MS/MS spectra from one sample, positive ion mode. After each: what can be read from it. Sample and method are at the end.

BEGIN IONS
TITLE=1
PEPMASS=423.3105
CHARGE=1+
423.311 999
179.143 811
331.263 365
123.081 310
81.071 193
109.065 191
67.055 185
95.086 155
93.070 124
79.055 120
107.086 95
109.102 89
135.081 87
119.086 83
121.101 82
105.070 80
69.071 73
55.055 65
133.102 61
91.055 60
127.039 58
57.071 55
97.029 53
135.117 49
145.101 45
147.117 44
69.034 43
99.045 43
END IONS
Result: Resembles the [M+H]+ spectrum of MG 18:3 (m/z 353.2686); the precursor differs by +C4H6O. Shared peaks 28, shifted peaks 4. Ion C25H43O5+, neutral C25H42O5. The scaffold is a hypothesis. Energy setting: 27.5.
Annotated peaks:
- m/z 55.055 C4H7+
- m/z 57.071 C4H9+
- m/z 67.055 C5H7+
- m/z 69.071 C5H9+
- m/z 79.055 C6H7+
- m/z 81.071 C6H9+
- m/z 91.055 C7H7+
- m/z 93.070 C7H9+
- m/z 95.086 C7H11+
- m/z 105.070 C8H9+
- m/z 107.086 C8H11+
- m/z 109.102 C8H13+
- m/z 119.086 C9H11+
- m/z 121.101 C9H13+
- m/z 133.102 C10H13+
- m/z 135.081 C9H11O+
- m/z 135.117 C10H15+
- m/z 145.101 C11H13+
- m/z 147.117 C11H15+
- m/z 179.143 C12H19O+
- m/z 331.263 C22H35O2+
- m/z 423.311 C25H43O5+ (precursor)

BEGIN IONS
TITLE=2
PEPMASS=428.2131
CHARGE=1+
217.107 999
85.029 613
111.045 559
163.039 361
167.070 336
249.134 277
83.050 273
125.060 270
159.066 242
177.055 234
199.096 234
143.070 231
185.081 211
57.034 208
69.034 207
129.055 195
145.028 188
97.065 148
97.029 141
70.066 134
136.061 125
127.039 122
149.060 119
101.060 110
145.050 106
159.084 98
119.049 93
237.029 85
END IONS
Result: Ion C17H34NO11+, likely [M+NH4]+ of C17H30O11; structure open. Likely class: Organooxygen compounds. Confidence 0.95. Energy setting: 27.5.
Annotated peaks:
- m/z 57.034 C3H5O+
- m/z 69.034 C4H5O+
- m/z 83.050 C5H7O+
- m/z 85.029 C4H5O2+
- m/z 97.029 C5H5O2+
- m/z 97.065 C6H9O+
- m/z 101.060 C5H9O2+
- m/z 111.045 C6H7O2+
- m/z 119.049 C8H7O+
- m/z 125.060 C7H9O2+
- m/z 127.039 C6H7O3+
- m/z 129.055 C6H9O3+
- m/z 143.070 C7H11O3+
- m/z 145.028 C9H5O2+
- m/z 145.050 C6H9O4+
- m/z 149.060 C9H9O2+
- m/z 159.066 C7H11O4+
- m/z 163.039 C9H7O3+
- m/z 167.070 C9H11O3+
- m/z 177.055 C10H9O3+
- m/z 185.081 C9H13O4+
- m/z 199.096 C10H15O4+
- m/z 217.107 C10H17O5+
- m/z 249.134 C11H21O6+

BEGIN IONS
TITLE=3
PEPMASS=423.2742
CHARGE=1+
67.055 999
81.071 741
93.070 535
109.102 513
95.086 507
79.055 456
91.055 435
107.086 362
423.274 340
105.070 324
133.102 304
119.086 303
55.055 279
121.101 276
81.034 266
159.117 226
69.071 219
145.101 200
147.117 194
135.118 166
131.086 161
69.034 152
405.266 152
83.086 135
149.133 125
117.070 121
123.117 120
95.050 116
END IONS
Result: Composition C24H39O6+; not identified further. Confidence 0.99. Energy setting: 27.5.
Annotated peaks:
- m/z 55.055 C4H7+
- m/z 67.055 C5H7+
- m/z 69.034 C4H5O+
- m/z 69.071 C5H9+
- m/z 79.055 C6H7+
- m/z 81.034 C5H5O+
- m/z 81.071 C6H9+
- m/z 83.086 C6H11+
- m/z 91.055 C7H7+
- m/z 93.070 C7H9+
- m/z 95.050 C6H7O+
- m/z 95.086 C7H11+
- m/z 105.070 C8H9+
- m/z 107.086 C8H11+
- m/z 109.102 C8H13+
- m/z 117.070 C9H9+
- m/z 119.086 C9H11+
- m/z 121.101 C9H13+
- m/z 123.117 C9H15+
- m/z 131.086 C10H11+
- m/z 133.102 C10H13+
- m/z 135.118 C10H15+
- m/z 145.101 C11H13+
- m/z 147.117 C11H15+
- m/z 149.133 C11H17+
- m/z 159.117 C12H15+
- m/z 423.274 C24H39O6+ (precursor)

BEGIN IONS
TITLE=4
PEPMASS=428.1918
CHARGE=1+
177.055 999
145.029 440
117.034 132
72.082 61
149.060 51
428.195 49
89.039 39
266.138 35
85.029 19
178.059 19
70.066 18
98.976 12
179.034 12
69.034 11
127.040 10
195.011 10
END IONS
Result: Composition C20H30NO9+; not identified further. Confidence 0.94. Energy setting: 27.5.
Annotated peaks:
- m/z 72.082 C4H10N+
- m/z 117.034 C8H5O+
- m/z 145.029 C9H5O2+
- m/z 149.060 C9H9O2+
- m/z 177.055 C10H9O3+
- m/z 428.195 C20H30NO9+ (precursor)

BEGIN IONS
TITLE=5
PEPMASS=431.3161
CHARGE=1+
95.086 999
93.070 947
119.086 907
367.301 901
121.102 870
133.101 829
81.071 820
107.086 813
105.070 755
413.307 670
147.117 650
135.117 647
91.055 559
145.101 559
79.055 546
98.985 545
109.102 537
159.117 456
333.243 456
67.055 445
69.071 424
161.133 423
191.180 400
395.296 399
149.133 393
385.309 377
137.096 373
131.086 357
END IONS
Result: Composition C27H43O4+; not identified further. Confidence 1.00. Energy setting: 27.5.
Annotated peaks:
- m/z 67.055 C5H7+
- m/z 69.071 C5H9+
- m/z 79.055 C6H7+
- m/z 81.071 C6H9+
- m/z 91.055 C7H7+
- m/z 93.070 C7H9+
- m/z 95.086 C7H11+
- m/z 105.070 C8H9+
- m/z 107.086 C8H11+
- m/z 109.102 C8H13+
- m/z 119.086 C9H11+
- m/z 121.102 C9H13+
- m/z 131.086 C10H11+
- m/z 133.101 C10H13+
- m/z 135.117 C10H15+
- m/z 137.096 C9H13O+
- m/z 145.101 C11H13+
- m/z 147.117 C11H15+
- m/z 149.133 C11H17+
- m/z 159.117 C12H15+
- m/z 161.133 C12H17+
- m/z 191.180 C14H23+
- m/z 333.243 C21H33O3+
- m/z 367.301 C26H39O+
- m/z 395.296 C27H39O2+
- m/z 413.307 C27H41O3+

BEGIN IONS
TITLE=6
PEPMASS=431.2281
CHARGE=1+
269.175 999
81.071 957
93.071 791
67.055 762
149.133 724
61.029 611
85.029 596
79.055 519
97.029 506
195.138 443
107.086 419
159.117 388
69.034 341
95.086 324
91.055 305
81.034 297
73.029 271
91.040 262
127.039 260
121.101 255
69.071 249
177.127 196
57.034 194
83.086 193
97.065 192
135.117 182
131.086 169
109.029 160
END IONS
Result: Composition C21H35O9+; not identified further. Confidence 0.95. Energy setting: 27.5.
Annotated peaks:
- m/z 57.034 C3H5O+
- m/z 61.029 C2H5O2+
- m/z 67.055 C5H7+
- m/z 69.034 C4H5O+
- m/z 69.071 C5H9+
- m/z 73.029 C3H5O2+
- m/z 79.055 C6H7+
- m/z 81.034 C5H5O+
- m/z 81.071 C6H9+
- m/z 83.086 C6H11+
- m/z 85.029 C4H5O2+
- m/z 91.040 C3H7O3+
- m/z 91.055 C7H7+
- m/z 93.071 C7H9+
- m/z 95.086 C7H11+
- m/z 97.029 C5H5O2+
- m/z 97.065 C6H9O+
- m/z 107.086 C8H11+
- m/z 109.029 C6H5O2+
- m/z 121.101 C9H13+
- m/z 127.039 C6H7O3+
- m/z 131.086 C10H11+
- m/z 135.117 C10H15+
- m/z 149.133 C11H17+
- m/z 159.117 C12H15+
- m/z 177.127 C12H17O+
- m/z 195.138 C12H19O2+
- m/z 269.175 C15H25O4+

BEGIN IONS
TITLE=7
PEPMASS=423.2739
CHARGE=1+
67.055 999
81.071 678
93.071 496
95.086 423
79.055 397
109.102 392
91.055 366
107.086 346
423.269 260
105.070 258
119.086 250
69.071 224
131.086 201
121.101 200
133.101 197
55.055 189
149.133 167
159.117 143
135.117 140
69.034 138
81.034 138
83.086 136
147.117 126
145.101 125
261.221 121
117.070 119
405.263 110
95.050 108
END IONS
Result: Composition C24H39O6+; not identified further. Confidence 0.99. Energy setting: 27.5.
Annotated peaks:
- m/z 55.055 C4H7+
- m/z 67.055 C5H7+
- m/z 69.034 C4H5O+
- m/z 69.071 C5H9+
- m/z 79.055 C6H7+
- m/z 81.034 C5H5O+
- m/z 81.071 C6H9+
- m/z 83.086 C6H11+
- m/z 91.055 C7H7+
- m/z 93.071 C7H9+
- m/z 95.050 C6H7O+
- m/z 95.086 C7H11+
- m/z 105.070 C8H9+
- m/z 107.086 C8H11+
- m/z 109.102 C8H13+
- m/z 117.070 C9H9+
- m/z 119.086 C9H11+
- m/z 121.101 C9H13+
- m/z 131.086 C10H11+
- m/z 133.101 C10H13+
- m/z 135.117 C10H15+
- m/z 145.101 C11H13+
- m/z 147.117 C11H15+
- m/z 149.133 C11H17+
- m/z 159.117 C12H15+
- m/z 261.221 C18H29O+

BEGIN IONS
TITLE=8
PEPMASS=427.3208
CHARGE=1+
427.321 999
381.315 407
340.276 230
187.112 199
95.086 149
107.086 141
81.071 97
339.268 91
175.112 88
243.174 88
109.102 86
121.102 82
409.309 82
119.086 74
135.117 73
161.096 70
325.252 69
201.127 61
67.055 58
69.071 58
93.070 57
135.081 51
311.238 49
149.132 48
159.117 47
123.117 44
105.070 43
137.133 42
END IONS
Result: Ion C28H43O3+, likely [M+H]+ of C28H42O3; structure open. Confidence 0.94. Energy setting: 27.5.
Ranked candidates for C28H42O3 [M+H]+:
- CC1(C)CCCC2(C)C1CCC1(C)C3CCC4(C)CCC(C(=O)O)CC4C3=CC(=O)C12, p=31%
- not listed, p=69%
Annotated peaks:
- m/z 67.055 C5H7+
- m/z 69.071 C5H9+
- m/z 81.071 C6H9+
- m/z 93.070 C7H9+
- m/z 95.086 C7H11+
- m/z 105.070 C8H9+
- m/z 107.086 C8H11+
- m/z 109.102 C8H13+
- m/z 119.086 C9H11+
- m/z 121.102 C9H13+
- m/z 123.117 C9H15+
- m/z 135.081 C9H11O+
- m/z 135.117 C10H15+
- m/z 137.133 C10H17+
- m/z 149.132 C11H17+
- m/z 159.117 C12H15+
- m/z 161.096 C11H13O+
- m/z 175.112 C12H15O+
- m/z 187.112 C13H15O+
- m/z 201.127 C14H17O+
- m/z 243.174 C17H23O+
- m/z 311.238 C22H31O+
- m/z 339.268 C24H35O+
- m/z 340.276 C24H36O+•
- m/z 381.315 C27H41O+
- m/z 427.321 C28H43O3+ (precursor)

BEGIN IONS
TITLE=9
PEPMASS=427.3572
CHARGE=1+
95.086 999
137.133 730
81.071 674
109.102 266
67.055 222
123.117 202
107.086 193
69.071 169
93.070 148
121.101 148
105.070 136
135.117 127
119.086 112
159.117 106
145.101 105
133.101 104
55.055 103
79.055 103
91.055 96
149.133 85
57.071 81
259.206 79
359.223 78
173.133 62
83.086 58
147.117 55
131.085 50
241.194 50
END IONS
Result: Composition C29H47O2+; not identified further. Confidence 0.97. Energy setting: 27.5.
Annotated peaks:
- m/z 55.055 C4H7+
- m/z 57.071 C4H9+
- m/z 67.055 C5H7+
- m/z 69.071 C5H9+
- m/z 79.055 C6H7+
- m/z 81.071 C6H9+
- m/z 83.086 C6H11+
- m/z 91.055 C7H7+
- m/z 93.070 C7H9+
- m/z 95.086 C7H11+
- m/z 105.070 C8H9+
- m/z 107.086 C8H11+
- m/z 109.102 C8H13+
- m/z 119.086 C9H11+
- m/z 121.101 C9H13+
- m/z 123.117 C9H15+
- m/z 131.085 C10H11+
- m/z 133.101 C10H13+
- m/z 135.117 C10H15+
- m/z 137.133 C10H17+
- m/z 145.101 C11H13+
- m/z 147.117 C11H15+
- m/z 149.133 C11H17+
- m/z 159.117 C12H15+
- m/z 173.133 C13H17+
- m/z 259.206 C18H27O+

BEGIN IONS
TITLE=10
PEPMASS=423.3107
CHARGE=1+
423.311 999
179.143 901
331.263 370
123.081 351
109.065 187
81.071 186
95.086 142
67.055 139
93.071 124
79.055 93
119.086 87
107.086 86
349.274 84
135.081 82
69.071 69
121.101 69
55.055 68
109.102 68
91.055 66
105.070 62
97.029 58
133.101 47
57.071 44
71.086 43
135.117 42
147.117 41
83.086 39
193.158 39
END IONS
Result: Ion C25H43O5+, likely [M+H]+ of C25H42O5; structure open. Confidence 0.83. Energy setting: 27.5.
Ranked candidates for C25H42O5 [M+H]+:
- CCCCCc1oc(C=CCCCCCCCCC(=O)OCC(O)CO)c(C)c1C (in silico), p=16%
- not listed, p=84%
Annotated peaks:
- m/z 55.055 C4H7+
- m/z 57.071 C4H9+
- m/z 67.055 C5H7+
- m/z 69.071 C5H9+
- m/z 71.086 C5H11+
- m/z 79.055 C6H7+
- m/z 81.071 C6H9+
- m/z 83.086 C6H11+
- m/z 91.055 C7H7+
- m/z 93.071 C7H9+
- m/z 95.086 C7H11+
- m/z 97.029 C5H5O2+
- m/z 105.070 C8H9+
- m/z 107.086 C8H11+
- m/z 109.065 C7H9O+
- m/z 109.102 C8H13+
- m/z 119.086 C9H11+
- m/z 121.101 C9H13+
- m/z 123.081 C8H11O+
- m/z 133.101 C10H13+
- m/z 135.081 C9H11O+
- m/z 135.117 C10H15+
- m/z 147.117 C11H15+
- m/z 179.143 C12H19O+
- m/z 193.158 C13H21O+
- m/z 331.263 C22H35O2+
- m/z 349.274 C22H37O3+
- m/z 423.311 C25H43O5+ (precursor)

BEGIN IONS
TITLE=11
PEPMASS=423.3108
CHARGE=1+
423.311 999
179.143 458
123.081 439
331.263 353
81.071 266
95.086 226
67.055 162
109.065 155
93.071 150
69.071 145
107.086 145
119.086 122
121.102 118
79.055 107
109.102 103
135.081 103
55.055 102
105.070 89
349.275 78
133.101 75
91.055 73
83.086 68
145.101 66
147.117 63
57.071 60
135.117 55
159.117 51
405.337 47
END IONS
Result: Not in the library, but it fragments like MG 18:3 offset by +70.0419 = +C4H6O. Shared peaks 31, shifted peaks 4. So [M+H]+ of C25H42O5. The link is tentative. Energy setting: 27.5.
Annotated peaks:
- m/z 55.055 C4H7+
- m/z 57.071 C4H9+
- m/z 67.055 C5H7+
- m/z 69.071 C5H9+
- m/z 79.055 C6H7+
- m/z 81.071 C6H9+
- m/z 83.086 C6H11+
- m/z 91.055 C7H7+
- m/z 93.071 C7H9+
- m/z 95.086 C7H11+
- m/z 105.070 C8H9+
- m/z 107.086 C8H11+
- m/z 109.102 C8H13+
- m/z 119.086 C9H11+
- m/z 121.102 C9H13+
- m/z 133.101 C10H13+
- m/z 135.081 C9H11O+
- m/z 135.117 C10H15+
- m/z 145.101 C11H13+
- m/z 147.117 C11H15+
- m/z 159.117 C12H15+
- m/z 179.143 C12H19O+
- m/z 331.263 C22H35O2+
- m/z 423.311 C25H43O5+ (precursor)

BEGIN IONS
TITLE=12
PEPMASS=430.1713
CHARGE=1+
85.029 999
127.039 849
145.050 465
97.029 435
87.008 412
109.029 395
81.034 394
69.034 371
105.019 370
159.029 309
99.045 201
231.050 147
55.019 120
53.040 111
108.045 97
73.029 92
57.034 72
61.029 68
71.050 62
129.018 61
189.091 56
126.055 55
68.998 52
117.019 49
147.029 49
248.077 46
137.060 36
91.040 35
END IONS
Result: Ion C19H28NO10+, likely [M+NH4]+ of C19H24O10; structure open. Confidence 0.97. Energy setting: 27.5.
Ranked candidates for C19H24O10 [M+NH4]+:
- C=CCc1ccc(OC2OC(COC(=O)CC(=O)O)C(O)C(O)C2O)c(OC)c1, p=26%
- not listed, p=74%
Annotated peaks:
- m/z 53.040 C4H5+
- m/z 55.019 C3H3O+
- m/z 57.034 C3H5O+
- m/z 61.029 C2H5O2+
- m/z 68.998 C3HO2+
- m/z 69.034 C4H5O+
- m/z 71.050 C4H7O+
- m/z 73.029 C3H5O2+
- m/z 81.034 C5H5O+
- m/z 85.029 C4H5O2+
- m/z 87.008 C3H3O3+
- m/z 97.029 C5H5O2+
- m/z 99.045 C5H7O2+
- m/z 105.019 C3H5O4+
- m/z 109.029 C6H5O2+
- m/z 117.019 C4H5O4+
- m/z 127.039 C6H7O3+
- m/z 129.018 C5H5O4+
- m/z 145.050 C6H9O4+
- m/z 147.029 C5H7O5+
- m/z 159.029 C6H7O5+
- m/z 189.091 C12H13O2+
- m/z 231.050 C9H11O7+
- m/z 248.077 C9H14NO7+

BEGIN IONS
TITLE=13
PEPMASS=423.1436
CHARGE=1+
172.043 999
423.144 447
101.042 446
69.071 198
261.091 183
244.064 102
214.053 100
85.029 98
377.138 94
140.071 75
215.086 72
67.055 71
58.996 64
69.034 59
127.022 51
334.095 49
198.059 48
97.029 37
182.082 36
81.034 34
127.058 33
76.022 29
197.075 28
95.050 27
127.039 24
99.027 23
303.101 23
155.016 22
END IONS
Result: Ion C16H27N2O9S+, likely [M+H]+ of C16H26N2O9S; structure open. Confidence 0.93. Energy setting: 27.5.
Annotated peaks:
- m/z 58.996 C2H3S+
- m/z 67.055 C5H7+
- m/z 69.034 C4H5O+
- m/z 69.071 C5H9+
- m/z 85.029 C4H5O2+
- m/z 101.042 C5H9S+
- m/z 127.022 C6H7OS+
- m/z 140.071 C7H10NO2+
- m/z 172.043 C7H10NO2S+
- m/z 198.059 C9H12NO2S+
- m/z 214.053 C9H12NO3S+
- m/z 215.086 C9H15N2O2S+
- m/z 244.064 C10H14NO4S+
- m/z 261.091 C10H17N2O4S+
- m/z 377.138 C15H25N2O7S+
- m/z 423.144 C16H27N2O9S+ (precursor)

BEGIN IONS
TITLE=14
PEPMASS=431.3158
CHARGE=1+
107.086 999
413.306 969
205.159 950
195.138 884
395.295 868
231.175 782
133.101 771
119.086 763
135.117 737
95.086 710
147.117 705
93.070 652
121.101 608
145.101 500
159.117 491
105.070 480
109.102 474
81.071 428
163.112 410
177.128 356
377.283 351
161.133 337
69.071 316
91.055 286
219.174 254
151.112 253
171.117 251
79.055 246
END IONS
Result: Composition C27H43O4+; not identified further. Confidence 0.99. Energy setting: 27.5.
Annotated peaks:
- m/z 69.071 C5H9+
- m/z 79.055 C6H7+
- m/z 81.071 C6H9+
- m/z 91.055 C7H7+
- m/z 93.070 C7H9+
- m/z 95.086 C7H11+
- m/z 105.070 C8H9+
- m/z 107.086 C8H11+
- m/z 109.102 C8H13+
- m/z 119.086 C9H11+
- m/z 121.101 C9H13+
- m/z 133.101 C10H13+
- m/z 135.117 C10H15+
- m/z 145.101 C11H13+
- m/z 147.117 C11H15+
- m/z 151.112 C10H15O+
- m/z 159.117 C12H15+
- m/z 161.133 C12H17+
- m/z 163.112 C11H15O+
- m/z 171.117 C13H15+
- m/z 177.128 C12H17O+
- m/z 195.138 C12H19O2+
- m/z 205.159 C14H21O+
- m/z 219.174 C15H23O+
- m/z 231.175 C16H23O+
- m/z 395.295 C27H39O2+
- m/z 413.306 C27H41O3+

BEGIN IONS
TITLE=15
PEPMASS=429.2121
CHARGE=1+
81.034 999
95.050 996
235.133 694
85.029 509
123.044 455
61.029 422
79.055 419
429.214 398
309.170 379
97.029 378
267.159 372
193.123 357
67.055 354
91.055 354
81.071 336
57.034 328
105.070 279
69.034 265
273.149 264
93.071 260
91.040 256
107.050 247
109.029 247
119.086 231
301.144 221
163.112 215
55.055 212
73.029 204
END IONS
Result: Composition C21H33O9+; not identified further. Confidence 0.96. Energy setting: 27.5.
Annotated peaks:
- m/z 55.055 C4H7+
- m/z 57.034 C3H5O+
- m/z 61.029 C2H5O2+
- m/z 67.055 C5H7+
- m/z 69.034 C4H5O+
- m/z 73.029 C3H5O2+
- m/z 79.055 C6H7+
- m/z 81.034 C5H5O+
- m/z 81.071 C6H9+
- m/z 85.029 C4H5O2+
- m/z 91.040 C3H7O3+
- m/z 91.055 C7H7+
- m/z 93.071 C7H9+
- m/z 95.050 C6H7O+
- m/z 97.029 C5H5O2+
- m/z 105.070 C8H9+
- m/z 107.050 C7H7O+
- m/z 109.029 C6H5O2+
- m/z 119.086 C9H11+
- m/z 123.044 C7H7O2+
- m/z 163.112 C11H15O+
- m/z 193.123 C12H17O2+
- m/z 235.133 C14H19O3+
- m/z 267.159 C15H23O4+
- m/z 301.144 C18H21O4+
- m/z 309.170 C17H25O5+
- m/z 429.214 C21H33O9+ (precursor)

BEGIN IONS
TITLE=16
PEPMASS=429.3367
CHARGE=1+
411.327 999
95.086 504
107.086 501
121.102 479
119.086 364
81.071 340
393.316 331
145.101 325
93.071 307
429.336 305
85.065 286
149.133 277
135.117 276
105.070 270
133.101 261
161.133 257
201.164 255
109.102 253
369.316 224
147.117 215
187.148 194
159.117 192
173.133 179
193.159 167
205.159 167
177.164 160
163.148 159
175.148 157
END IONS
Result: Composition C28H45O3+; not identified further. Confidence 1.00. Energy setting: 27.5.
Annotated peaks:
- m/z 81.071 C6H9+
- m/z 85.065 C5H9O+
- m/z 93.071 C7H9+
- m/z 95.086 C7H11+
- m/z 105.070 C8H9+
- m/z 107.086 C8H11+
- m/z 109.102 C8H13+
- m/z 119.086 C9H11+
- m/z 121.102 C9H13+
- m/z 133.101 C10H13+
- m/z 135.117 C10H15+
- m/z 145.101 C11H13+
- m/z 147.117 C11H15+
- m/z 149.133 C11H17+
- m/z 159.117 C12H15+
- m/z 161.133 C12H17+
- m/z 163.148 C12H19+
- m/z 173.133 C13H17+
- m/z 175.148 C13H19+
- m/z 177.164 C13H21+
- m/z 187.148 C14H19+
- m/z 193.159 C13H21O+
- m/z 201.164 C15H21+
- m/z 205.159 C14H21O+
- m/z 369.316 C26H41O+
- m/z 393.316 C28H41O+
- m/z 411.327 C28H43O2+
- m/z 429.336 C28H45O3+ (precursor)

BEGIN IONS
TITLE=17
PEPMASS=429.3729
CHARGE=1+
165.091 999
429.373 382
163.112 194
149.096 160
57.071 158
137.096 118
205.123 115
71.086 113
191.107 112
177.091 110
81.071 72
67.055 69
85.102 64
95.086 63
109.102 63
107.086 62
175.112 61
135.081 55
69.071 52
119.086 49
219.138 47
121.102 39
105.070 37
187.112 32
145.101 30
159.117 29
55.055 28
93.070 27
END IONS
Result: Composition C29H49O2+; not identified further. Confidence 0.98. Energy setting: 27.5.
Annotated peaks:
- m/z 57.071 C4H9+
- m/z 67.055 C5H7+
- m/z 69.071 C5H9+
- m/z 71.086 C5H11+
- m/z 81.071 C6H9+
- m/z 85.102 C6H13+
- m/z 95.086 C7H11+
- m/z 107.086 C8H11+
- m/z 109.102 C8H13+
- m/z 119.086 C9H11+
- m/z 135.081 C9H11O+
- m/z 137.096 C9H13O+
- m/z 149.096 C10H13O+
- m/z 163.112 C11H15O+
- m/z 165.091 C10H13O2+
- m/z 175.112 C12H15O+
- m/z 177.091 C11H13O2+
- m/z 191.107 C12H15O2+
- m/z 205.123 C13H17O2+
- m/z 219.138 C14H19O2+
- m/z 429.373 C29H49O2+ (precursor)

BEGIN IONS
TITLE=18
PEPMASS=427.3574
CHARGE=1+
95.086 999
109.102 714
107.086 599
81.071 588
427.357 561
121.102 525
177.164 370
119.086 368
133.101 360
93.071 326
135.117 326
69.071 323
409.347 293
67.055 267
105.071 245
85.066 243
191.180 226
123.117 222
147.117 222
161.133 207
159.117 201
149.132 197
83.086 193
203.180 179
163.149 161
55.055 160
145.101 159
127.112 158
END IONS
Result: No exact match. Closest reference: Allobetulin, CC1(C)CCC23CCC4(C)C(CCC5C6(C)CCC(O)C(C)(C)C6CCC54C)C2C1OC3 ([M+H-H2O]+ 425.3778), shifted by +1.9793 (+O -CH2). (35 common, 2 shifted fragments) Ion formula C29H47O2+. Energy setting: 27.5.
Annotated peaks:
- m/z 55.055 C4H7+
- m/z 67.055 C5H7+
- m/z 69.071 C5H9+
- m/z 81.071 C6H9+
- m/z 83.086 C6H11+
- m/z 85.066 C5H9O+
- m/z 93.071 C7H9+
- m/z 95.086 C7H11+
- m/z 105.071 C8H9+
- m/z 107.086 C8H11+
- m/z 109.102 C8H13+
- m/z 119.086 C9H11+
- m/z 121.102 C9H13+
- m/z 123.117 C9H15+
- m/z 133.101 C10H13+
- m/z 135.117 C10H15+
- m/z 145.101 C11H13+
- m/z 147.117 C11H15+
- m/z 149.132 C11H17+
- m/z 159.117 C12H15+
- m/z 161.133 C12H17+
- m/z 163.149 C12H19+
- m/z 177.164 C13H21+
- m/z 191.180 C14H23+
- m/z 203.180 C15H23+
- m/z 409.347 C29H45O+
- m/z 427.357 C29H47O2+ (precursor)

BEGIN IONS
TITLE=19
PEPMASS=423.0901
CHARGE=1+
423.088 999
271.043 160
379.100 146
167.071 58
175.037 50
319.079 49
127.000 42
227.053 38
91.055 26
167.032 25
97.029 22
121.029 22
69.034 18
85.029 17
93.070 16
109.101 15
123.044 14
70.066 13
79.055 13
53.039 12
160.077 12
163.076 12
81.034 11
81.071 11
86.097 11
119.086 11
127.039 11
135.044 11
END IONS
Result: Ion C17H20NaO11+, likely [M+Na]+ of C17H20O11; structure open. Confidence 0.99. Energy setting: 27.5.
Annotated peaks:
- m/z 53.039 C4H5+
- m/z 69.034 C4H5O+
- m/z 79.055 C6H7+
- m/z 81.034 C5H5O+
- m/z 81.071 C6H9+
- m/z 85.029 C4H5O2+
- m/z 91.055 C7H7+
- m/z 93.070 C7H9+
- m/z 97.029 C5H5O2+
- m/z 109.101 C8H13+
- m/z 119.086 C9H11+
- m/z 121.029 C7H5O2+
- m/z 123.044 C7H7O2+
- m/z 127.000 C3H4NaO4+
- m/z 127.039 C6H7O3+
- m/z 135.044 C8H7O2+
- m/z 163.076 C10H11O2+
- m/z 167.032 C6H8NaO4+
- m/z 167.071 C9H11O3+
- m/z 175.037 C8H8NaO3+
- m/z 227.053 C8H12NaO6+
- m/z 271.043 C9H12NaO8+
- m/z 319.079 C14H16NaO7+
- m/z 379.100 C16H20NaO9+
- m/z 423.088 C17H20NaO11+ (precursor)

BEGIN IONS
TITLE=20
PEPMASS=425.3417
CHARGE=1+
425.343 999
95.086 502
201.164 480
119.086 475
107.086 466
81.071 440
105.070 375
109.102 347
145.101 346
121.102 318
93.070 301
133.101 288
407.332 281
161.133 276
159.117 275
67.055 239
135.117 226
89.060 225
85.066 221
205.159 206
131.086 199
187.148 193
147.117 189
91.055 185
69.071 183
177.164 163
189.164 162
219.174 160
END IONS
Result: Level 3: related to the [M+H]+ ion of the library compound, CC(=CCCC(C)C1CCC2(C)C3=CCC4C(C)(C)C(=O)CCC4(C)C3CCC12C)C(=O)O, with -CH2O (-30.0106 Da). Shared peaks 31, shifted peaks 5. Ion C29H45O2+, neutral C29H44O2. The formula is firmer than the structure. Energy setting: 27.5.
Annotated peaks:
- m/z 67.055 C5H7+
- m/z 69.071 C5H9+
- m/z 81.071 C6H9+
- m/z 91.055 C7H7+
- m/z 93.070 C7H9+
- m/z 95.086 C7H11+
- m/z 105.070 C8H9+
- m/z 107.086 C8H11+
- m/z 109.102 C8H13+
- m/z 119.086 C9H11+
- m/z 121.102 C9H13+
- m/z 131.086 C10H11+
- m/z 133.101 C10H13+
- m/z 135.117 C10H15+
- m/z 145.101 C11H13+
- m/z 147.117 C11H15+
- m/z 159.117 C12H15+
- m/z 161.133 C12H17+
- m/z 177.164 C13H21+
- m/z 187.148 C14H19+
- m/z 189.164 C14H21+
- m/z 201.164 C15H21+
- m/z 205.159 C14H21O+
- m/z 219.174 C15H23O+
- m/z 407.332 C29H43O+
- m/z 425.343 C29H45O2+ (precursor)

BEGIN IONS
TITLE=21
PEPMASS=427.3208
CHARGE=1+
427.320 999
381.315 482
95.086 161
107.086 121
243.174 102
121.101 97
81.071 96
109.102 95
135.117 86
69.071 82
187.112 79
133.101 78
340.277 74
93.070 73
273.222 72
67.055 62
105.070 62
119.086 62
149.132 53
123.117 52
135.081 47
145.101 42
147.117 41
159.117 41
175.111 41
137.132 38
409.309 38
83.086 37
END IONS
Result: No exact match. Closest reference: Ursolic acid, CC1CCC2(C(=O)O)CCC3(C)C(=CCC4C5(C)CCC(O)C(C)(C)C5CCC43C)C2C1C ([M+H]+ 457.3676), shifted by -30.0470 (-C2H6). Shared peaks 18, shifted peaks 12. Ion C28H43O3+, neutral C28H42O3. Treat the relationship as a lead only. Energy setting: 27.5.
Annotated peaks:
- m/z 67.055 C5H7+
- m/z 69.071 C5H9+
- m/z 81.071 C6H9+
- m/z 83.086 C6H11+
- m/z 93.070 C7H9+
- m/z 95.086 C7H11+
- m/z 105.070 C8H9+
- m/z 107.086 C8H11+
- m/z 109.102 C8H13+
- m/z 119.086 C9H11+
- m/z 121.101 C9H13+
- m/z 123.117 C9H15+
- m/z 133.101 C10H13+
- m/z 135.117 C10H15+
- m/z 145.101 C11H13+
- m/z 147.117 C11H15+
- m/z 149.132 C11H17+
- m/z 159.117 C12H15+
- m/z 381.315 C27H41O+
- m/z 427.320 C28H43O3+ (precursor)

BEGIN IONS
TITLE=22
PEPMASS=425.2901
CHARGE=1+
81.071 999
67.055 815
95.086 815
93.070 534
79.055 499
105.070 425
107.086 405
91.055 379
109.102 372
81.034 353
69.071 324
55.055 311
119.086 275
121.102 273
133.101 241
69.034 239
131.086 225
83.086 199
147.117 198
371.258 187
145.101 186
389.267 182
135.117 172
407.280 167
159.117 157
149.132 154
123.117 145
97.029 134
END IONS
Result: Composition C24H41O6+; not identified further. Confidence 1.00. Energy setting: 27.5.
Annotated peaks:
- m/z 55.055 C4H7+
- m/z 67.055 C5H7+
- m/z 69.034 C4H5O+
- m/z 69.071 C5H9+
- m/z 79.055 C6H7+
- m/z 81.034 C5H5O+
- m/z 81.071 C6H9+
- m/z 83.086 C6H11+
- m/z 91.055 C7H7+
- m/z 93.070 C7H9+
- m/z 95.086 C7H11+
- m/z 97.029 C5H5O2+
- m/z 105.070 C8H9+
- m/z 107.086 C8H11+
- m/z 109.102 C8H13+
- m/z 119.086 C9H11+
- m/z 121.102 C9H13+
- m/z 123.117 C9H15+
- m/z 131.086 C10H11+
- m/z 133.101 C10H13+
- m/z 135.117 C10H15+
- m/z 145.101 C11H13+
- m/z 147.117 C11H15+
- m/z 149.132 C11H17+
- m/z 159.117 C12H15+
- m/z 371.258 C24H35O3+
- m/z 407.280 C24H39O5+

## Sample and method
Species named by the depositors: Phyllostachys edulis
Mass spectrometer: Q Exactive
Study: Reference metabolome of Phyllostachys edulis, several tissues, redundant spectra removed
